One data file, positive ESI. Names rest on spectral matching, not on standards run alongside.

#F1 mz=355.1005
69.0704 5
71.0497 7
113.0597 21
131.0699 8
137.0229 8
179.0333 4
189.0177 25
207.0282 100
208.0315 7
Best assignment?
C16H19O9+; most likely C16H18O9 as [M+H]+. No structure assigned. (p = 0.96). It comes off at 8.0 min.
Peaks: m/z 207.0282 C10H7O5+ | m/z 179.0333 C9H7O4+ | m/z 137.0229 C7H5O3+ | m/z 131.0699 C6H11O3+ | m/z 113.0597 C6H9O2+ | m/z 71.0497 C4H7O+ | m/z 69.0704 C5H9+

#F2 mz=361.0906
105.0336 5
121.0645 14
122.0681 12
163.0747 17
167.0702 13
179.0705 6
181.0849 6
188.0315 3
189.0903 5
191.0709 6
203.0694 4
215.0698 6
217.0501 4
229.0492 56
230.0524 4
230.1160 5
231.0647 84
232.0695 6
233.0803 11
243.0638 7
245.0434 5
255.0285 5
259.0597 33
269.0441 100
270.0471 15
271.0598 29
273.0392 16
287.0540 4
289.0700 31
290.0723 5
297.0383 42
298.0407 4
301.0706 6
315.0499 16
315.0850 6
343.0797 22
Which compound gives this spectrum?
Ion formula C18H17O8+; adduct and structure open. (p = 1.00). It comes off at 8.2 min.
Peaks: m/z 343.0797 C18H15O7+ loss of H2O | m/z 315.0850 C17H15O6+ loss of CH2O2 | m/z 315.0499 C16H11O7+ loss of C2H6O | m/z 301.0706 C16H13O6+ loss of C2H4O2 | m/z 297.0383 C16H9O6+ loss of C2H8O2 | m/z 289.0700 C15H13O6+ loss of C3H4O2 | m/z 287.0540 C15H11O6+ loss of C3H6O2 | m/z 273.0392 C14H9O6+ loss of C4H8O2 | m/z 271.0598 C15H11O5+ loss of C3H6O3 | m/z 269.0441 C15H9O5+ loss of C3H8O3 | m/z 259.0597 C14H11O5+ | m/z 245.0434 C13H9O5+ | m/z 233.0803 C13H13O4+ | m/z 231.0647 C13H11O4+ | m/z 229.0492 C13H9O4+ | m/z 215.0698 C13H11O3+ | m/z 191.0709 C11H11O3+ | m/z 189.0903 C12H13O2+ | m/z 181.0849 C10H13O3+ | m/z 179.0705 C10H11O3+ | m/z 167.0702 C9H11O3+ | m/z 163.0747 C10H11O2+ | m/z 121.0645 C8H9O+ | m/z 105.0336 C7H5O+

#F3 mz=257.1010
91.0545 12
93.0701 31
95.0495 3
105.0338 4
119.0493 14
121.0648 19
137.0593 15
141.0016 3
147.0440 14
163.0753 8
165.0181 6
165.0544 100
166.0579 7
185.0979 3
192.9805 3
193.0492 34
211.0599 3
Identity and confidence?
C12H17O6+; most likely C12H16O6 as [M+H]+. No structure assigned. (p = 0.96). It comes off at 8.1 min.
Peaks: m/z 193.0492 C10H9O4+ loss of C2H8O2 | m/z 165.0544 C9H9O3+ loss of C3H8O3 | m/z 163.0753 C10H11O2+ loss of C2H6O4 | m/z 147.0440 C9H7O2+ | m/z 137.0593 C8H9O2+ | m/z 121.0648 C8H9O+ | m/z 119.0493 C8H7O+ | m/z 93.0701 C7H9+ | m/z 91.0545 C7H7+

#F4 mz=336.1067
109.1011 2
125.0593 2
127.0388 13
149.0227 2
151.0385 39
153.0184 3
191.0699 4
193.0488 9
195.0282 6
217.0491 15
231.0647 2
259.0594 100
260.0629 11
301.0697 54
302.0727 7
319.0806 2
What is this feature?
Ion formula C16H18NO7+; adduct and structure open. Likely class: Benzopyrans. (p = 1.00). It comes off at 8.0 min.
Peaks: m/z 301.0697 C16H13O6+ loss of H2O + NH3 | m/z 259.0594 C14H11O5+ loss of C2H7NO2 | m/z 217.0491 C12H9O4+ | m/z 195.0282 C9H7O5+ | m/z 193.0488 C10H9O4+ | m/z 151.0385 C8H7O3+ | m/z 127.0388 C6H7O3+

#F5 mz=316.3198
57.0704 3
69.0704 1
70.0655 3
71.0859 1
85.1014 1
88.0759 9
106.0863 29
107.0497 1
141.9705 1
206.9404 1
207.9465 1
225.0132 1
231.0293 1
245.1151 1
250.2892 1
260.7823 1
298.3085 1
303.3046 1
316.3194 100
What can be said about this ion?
Ion formula C19H42NO2+; adduct and structure open. (p = 1.00). It comes off at 8.2 min.
Peaks: m/z 316.3194 C19H42NO2+ precursor | m/z 71.0859 C5H11+ | m/z 57.0704 C4H9+

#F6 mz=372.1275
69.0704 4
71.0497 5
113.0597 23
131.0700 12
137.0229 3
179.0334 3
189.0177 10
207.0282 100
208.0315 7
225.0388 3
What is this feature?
Ion formula C16H22NO9+; adduct and structure open. (p = 1.00). It comes off at 8.0 min.
Peaks: m/z 207.0282 C10H7O5+ | m/z 131.0700 C6H11O3+ | m/z 113.0597 C6H9O2+ | m/z 71.0497 C4H7O+

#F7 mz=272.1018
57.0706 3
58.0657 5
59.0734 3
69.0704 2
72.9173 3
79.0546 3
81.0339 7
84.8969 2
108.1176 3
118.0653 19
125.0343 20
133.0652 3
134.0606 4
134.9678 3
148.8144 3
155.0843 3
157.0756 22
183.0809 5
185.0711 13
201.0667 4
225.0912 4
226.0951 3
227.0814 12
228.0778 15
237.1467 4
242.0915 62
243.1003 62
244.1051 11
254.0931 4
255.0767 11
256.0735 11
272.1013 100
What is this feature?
Ion formula C14H14N3O3+; adduct and structure open. (p = 0.99). It comes off at 8.2 min.
Peaks: m/z 272.1013 C14H14N3O3+ precursor | m/z 255.0767 C14H11N2O3+ loss of NH3 | m/z 254.0931 C14H12N3O2+ loss of H2O | m/z 243.1003 C13H13N3O2+• | m/z 242.0915 C13H12N3O2+ loss of CH2O | m/z 227.0814 C13H11N2O2+ loss of CH3NO | m/z 201.0667 C11H9N2O2+ loss of C3H5NO | m/z 185.0711 C11H9N2O+ loss of C3H5NO2 | m/z 183.0809 C13H11O+ loss of CH3N3O2 | m/z 157.0756 C10H9N2+ | m/z 134.0606 C8H8NO+ | m/z 133.0652 C9H9O+ | m/z 125.0343 C5H5N2O2+ | m/z 118.0653 C8H8N+ | m/z 81.0339 C5H5O+ | m/z 79.0546 C6H7+ | m/z 58.0657 C3H8N+ | m/z 57.0706 C4H9+

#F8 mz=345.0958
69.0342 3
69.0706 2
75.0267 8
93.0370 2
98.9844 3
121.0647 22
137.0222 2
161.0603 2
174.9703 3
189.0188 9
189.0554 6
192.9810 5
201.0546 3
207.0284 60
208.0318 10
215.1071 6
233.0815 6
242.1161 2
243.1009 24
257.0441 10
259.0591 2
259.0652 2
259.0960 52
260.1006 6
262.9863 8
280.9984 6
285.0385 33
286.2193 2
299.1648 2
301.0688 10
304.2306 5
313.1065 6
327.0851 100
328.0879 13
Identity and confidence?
C18H17O7+; most likely C18H16O7 as [M+H]+. No structure assigned. (p = 0.91). It comes off at 8.1 min.
Peaks: m/z 327.0851 C18H15O6+ loss of H2O | m/z 285.0385 C15H9O6+ loss of C3H8O | m/z 259.0960 C15H15O4+ loss of C3H2O3 | m/z 257.0441 C14H9O5+ loss of C4H8O2 | m/z 243.1009 C15H15O3+ | m/z 233.0815 C13H13O4+ | m/z 215.1071 C14H15O2+ | m/z 207.0284 C10H7O5+ | m/z 189.0554 C11H9O3+ | m/z 121.0647 C8H9O+

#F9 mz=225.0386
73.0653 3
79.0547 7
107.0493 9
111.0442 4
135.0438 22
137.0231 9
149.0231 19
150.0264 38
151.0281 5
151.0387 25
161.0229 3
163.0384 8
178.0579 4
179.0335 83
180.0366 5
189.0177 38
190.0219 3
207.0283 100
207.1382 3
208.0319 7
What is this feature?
C10H9O6+; most likely C10H8O6 as [M+H]+. No structure assigned. (p = 0.99). It comes off at 8.1 min.
Peaks: m/z 207.0283 C10H7O5+ loss of H2O | m/z 179.0335 C9H7O4+ loss of CH2O2 | m/z 163.0384 C9H7O3+ loss of CH2O3 | m/z 151.0387 C8H7O3+ loss of C2H2O3 | m/z 149.0231 C8H5O3+ loss of C2H4O3 | m/z 137.0231 C7H5O3+ loss of C3H4O3 | m/z 135.0438 C8H7O2+ loss of C2H2O4 | m/z 111.0442 C6H7O2+ | m/z 107.0493 C7H7O+ | m/z 79.0547 C6H7+

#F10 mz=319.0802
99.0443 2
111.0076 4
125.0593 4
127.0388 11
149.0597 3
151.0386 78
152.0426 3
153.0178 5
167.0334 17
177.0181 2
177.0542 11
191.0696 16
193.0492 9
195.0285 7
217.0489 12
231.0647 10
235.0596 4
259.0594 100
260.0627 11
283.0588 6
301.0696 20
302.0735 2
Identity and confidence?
[M+H]+, C16H14O7, Cc1cc(O)cc2c1C(=O)CC(O)(Cc1cc(=O)cc(O)o1)O2, Octoketide 4b [level 2]. Class: Benzopyrans. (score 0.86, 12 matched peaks). It comes off at 8.0 min.
Peaks: m/z 301.0696 C16H13O6+ loss of H2O | m/z 259.0594 C14H11O5+ loss of C2H4O2 | m/z 217.0489 C12H9O4+ | m/z 195.0285 C9H7O5+ | m/z 193.0492 C10H9O4+ (*C1(O)CC(=O)c2c(C)cc(O)cc2O1) | m/z 191.0696 C11H11O3+ | m/z 153.0178 C7H5O4+ | m/z 151.0386 C8H7O3+ | m/z 127.0388 C6H7O3+ (*Cc1cc(=O)cc(O)o1) | m/z 125.0593 C7H9O2+ | m/z 111.0076 C5H3O3+ (*c1cc(=O)cc(O)o1)

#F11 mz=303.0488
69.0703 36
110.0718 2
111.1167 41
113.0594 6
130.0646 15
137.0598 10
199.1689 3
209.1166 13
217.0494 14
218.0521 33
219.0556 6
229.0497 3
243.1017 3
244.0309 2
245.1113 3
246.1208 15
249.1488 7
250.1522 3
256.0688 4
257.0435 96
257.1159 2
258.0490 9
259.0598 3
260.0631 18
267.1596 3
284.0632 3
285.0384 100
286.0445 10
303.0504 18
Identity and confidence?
Ion formula C15H11O7+; adduct and structure open. (p = 0.99). It comes off at 8.0 min.
Peaks: m/z 303.0504 C15H11O7+ precursor | m/z 285.0384 C15H9O6+ loss of H2O | m/z 257.0435 C14H9O5+ loss of CH2O2 | m/z 217.0494 C12H9O4+ loss of C3H2O3

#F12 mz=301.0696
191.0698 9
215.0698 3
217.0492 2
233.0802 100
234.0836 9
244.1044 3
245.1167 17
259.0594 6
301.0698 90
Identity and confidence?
Ion formula C16H13O6+; adduct and structure open. (p = 0.99). It comes off at 8.2 min.
Peaks: m/z 301.0698 C16H13O6+ precursor | m/z 259.0594 C14H11O5+ loss of C2H2O

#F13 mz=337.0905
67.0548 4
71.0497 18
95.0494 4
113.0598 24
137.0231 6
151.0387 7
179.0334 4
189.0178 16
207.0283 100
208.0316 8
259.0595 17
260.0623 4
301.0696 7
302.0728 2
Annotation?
Ion formula C16H17O8+; adduct and structure open. (p = 0.98). It comes off at 8.0 min.
Peaks: m/z 301.0696 C16H13O6+ loss of 2 H2O | m/z 259.0595 C14H11O5+ loss of C2H6O3 | m/z 207.0283 C10H7O5+ | m/z 179.0334 C9H7O4+ | m/z 151.0387 C8H7O3+ | m/z 137.0231 C7H5O3+ | m/z 113.0598 C6H9O2+ | m/z 95.0494 C6H7O+ | m/z 71.0497 C4H7O+

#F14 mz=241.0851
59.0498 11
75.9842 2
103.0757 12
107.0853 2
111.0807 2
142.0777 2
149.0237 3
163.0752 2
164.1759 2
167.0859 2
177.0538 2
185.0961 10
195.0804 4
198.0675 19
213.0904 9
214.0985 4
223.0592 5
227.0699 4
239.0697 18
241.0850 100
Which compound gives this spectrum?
Ion formula C15H13O3+; adduct and structure open. (p = 1.00). It comes off at 8.0 min.
Peaks: m/z 241.0850 C15H13O3+ precursor | m/z 227.0699 C14H11O3+ loss of CH2 | m/z 213.0904 C14H13O2+ loss of CO | m/z 198.0675 C13H10O2+• | m/z 195.0804 C14H11O+ loss of CH2O2 | m/z 185.0961 C13H13O+ loss of C2O2 | m/z 177.0538 C10H9O3+ loss of C5H4 | m/z 167.0859 C13H11+ loss of C2H2O3 | m/z 149.0237 C8H5O3+ loss of C7H8 | m/z 142.0777 C11H10+• | m/z 59.0498 C3H7O+

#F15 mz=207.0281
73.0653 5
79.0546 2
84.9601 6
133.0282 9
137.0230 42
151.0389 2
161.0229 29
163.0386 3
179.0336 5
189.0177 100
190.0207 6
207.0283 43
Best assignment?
Ion formula C10H7O5+; adduct and structure open. (p = 1.00). It comes off at 8.0 min.
Peaks: m/z 207.0283 C10H7O5+ precursor | m/z 179.0336 C9H7O4+ loss of CO | m/z 161.0229 C9H5O3+ loss of CH2O2 | m/z 137.0230 C7H5O3+ loss of C3H2O2 | m/z 133.0282 C8H5O2+ loss of C2H2O3

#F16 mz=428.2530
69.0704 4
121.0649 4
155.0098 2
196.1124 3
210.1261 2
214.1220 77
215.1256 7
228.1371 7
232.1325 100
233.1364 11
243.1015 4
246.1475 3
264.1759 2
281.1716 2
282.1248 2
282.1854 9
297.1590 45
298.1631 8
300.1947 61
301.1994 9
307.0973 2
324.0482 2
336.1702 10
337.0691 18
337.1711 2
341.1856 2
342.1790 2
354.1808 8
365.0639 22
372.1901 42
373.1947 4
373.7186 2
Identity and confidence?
C24H34N3O4+; most likely C24H33N3O4 as [M+H]+. No structure assigned. Likely class: Carboxylic acids and derivatives. (p = 0.96). It comes off at 8.0 min.
Chance of each structure for C24H33N3O4 [M+H]+: 8% C=CC(C)(C)c1[nH]c2c(CC(O)C(C)(C)O)cccc2c1CC1NC(=O)C(C)NC1=O | 5% Rubrumazine C, C=CC(C)(C)c1[nH]c2ccc(CC(O)C(C)(C)O)cc2c1CC1NC(=O)C(C)NC1=O | 87% something else
Peaks: m/z 372.1901 C20H26N3O4+ loss of C4H8 | m/z 354.1808 C20H24N3O3+ loss of C4H10O | m/z 300.1947 C19H26NO2+ | m/z 297.1590 C18H21N2O2+ | m/z 282.1854 C19H24NO+ | m/z 232.1325 C14H18NO2+ | m/z 214.1220 C14H16NO+

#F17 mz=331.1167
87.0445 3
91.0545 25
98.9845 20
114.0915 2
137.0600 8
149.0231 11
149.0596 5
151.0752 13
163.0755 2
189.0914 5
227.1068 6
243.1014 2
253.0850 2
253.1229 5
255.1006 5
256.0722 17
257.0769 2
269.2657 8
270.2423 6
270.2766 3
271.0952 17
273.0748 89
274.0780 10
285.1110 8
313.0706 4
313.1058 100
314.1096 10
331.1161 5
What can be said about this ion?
C18H19O6+; most likely C18H18O6 as [M+H]+. No structure assigned. (p = 0.97). It comes off at 8.2 min.
Peaks: m/z 331.1161 C18H19O6+ precursor | m/z 313.1058 C18H17O5+ loss of H2O | m/z 285.1110 C17H17O4+ loss of CH2O2 | m/z 273.0748 C15H13O5+ loss of C3H6O | m/z 271.0952 C16H15O4+ loss of C2H4O2 | m/z 256.0722 C15H12O4+• | m/z 255.1006 C16H15O3+ loss of C2H4O3 | m/z 253.1229 C17H17O2+ loss of CH2O4 | m/z 227.1068 C15H15O2+ | m/z 189.0914 C12H13O2+ | m/z 151.0752 C9H11O2+ | m/z 149.0596 C9H9O2+ | m/z 149.0231 C8H5O3+ | m/z 137.0600 C8H9O2+ | m/z 91.0545 C7H7+

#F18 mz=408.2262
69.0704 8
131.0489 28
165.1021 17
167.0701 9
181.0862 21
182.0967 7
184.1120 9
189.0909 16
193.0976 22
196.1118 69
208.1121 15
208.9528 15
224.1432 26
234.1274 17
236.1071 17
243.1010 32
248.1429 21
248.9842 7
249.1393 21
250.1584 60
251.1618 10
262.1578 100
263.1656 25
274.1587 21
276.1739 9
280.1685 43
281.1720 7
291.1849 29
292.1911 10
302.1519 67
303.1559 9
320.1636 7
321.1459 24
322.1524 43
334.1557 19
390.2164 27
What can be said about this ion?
C24H30N3O3+; most likely C24H29N3O3 as [M+H]+. No structure assigned. (p = 0.91). It comes off at 8.1 min.
Peaks: m/z 390.2164 C24H28N3O2+ loss of H2O | m/z 334.1557 C20H20N3O2+ loss of C4H10O | m/z 321.1459 C19H19N3O2+• | m/z 320.1636 C21H22NO2+ loss of C3H8N2O | m/z 291.1849 C20H23N2+ | m/z 280.1685 C19H22NO+ | m/z 276.1739 C20H22N+ | m/z 274.1587 C20H20N+ | m/z 263.1656 C19H21N+• | m/z 262.1578 C19H20N+ | m/z 250.1584 C18H20N+ | m/z 249.1393 C17H17N2+ | m/z 248.1429 C18H18N+ | m/z 243.1010 C15H15O3+ | m/z 236.1071 C16H14NO+ | m/z 234.1274 C17H16N+ | m/z 224.1432 C16H18N+ | m/z 208.1121 C15H14N+ | m/z 196.1118 C14H14N+ | m/z 193.0976 C10H13N2O2+ | m/z 189.0909 C12H13O2+ | m/z 184.1120 C13H14N+ | m/z 182.0967 C13H12N+ | m/z 181.0862 C10H13O3+ | m/z 167.0701 C9H11O3+ | m/z 165.1021 C9H13N2O+ | m/z 131.0489 C9H7O+ | m/z 69.0704 C5H9+

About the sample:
Organisms in the study include: Bacteria, Fungi
Instrument: Q Exactive Plus
Sample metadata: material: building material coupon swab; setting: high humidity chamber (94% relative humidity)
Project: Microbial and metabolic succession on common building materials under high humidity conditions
